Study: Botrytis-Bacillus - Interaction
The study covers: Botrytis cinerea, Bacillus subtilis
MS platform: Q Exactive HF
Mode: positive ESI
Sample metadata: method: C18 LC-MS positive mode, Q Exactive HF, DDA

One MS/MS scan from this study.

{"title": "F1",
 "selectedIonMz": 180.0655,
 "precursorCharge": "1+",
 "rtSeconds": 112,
 "peak_list": {"77.9331": 4,"80.0498": [7, "C5H6N+"],"93.9315": 3,"106.0652": [8, "C7H8N+ (C2H2O3 lost)"],"108.0447": [17, "C6H6NO+ (C3H4O2 lost)"],"114.9712": 7,"120.0812": 4,"121.0652": [5, "C8H9O+ (CHNO2 lost)"],"134.0599": [11, "C8H8NO+ (CH2O2 lost)"],"137.9868": 12,"138.0547": [4, "C7H8NO2+ (C2H2O lost)"],"152.0708": [22, "C8H10NO2+ (CO lost)"],"153.8477": 3,"162.0552": [11, "C9H8NO2+ (H2O lost)"],"174.9858": 12,"180.0654": [100, "precursor"]}}
Assignment: Ion formula C9H10NO3+; adduct and structure open.
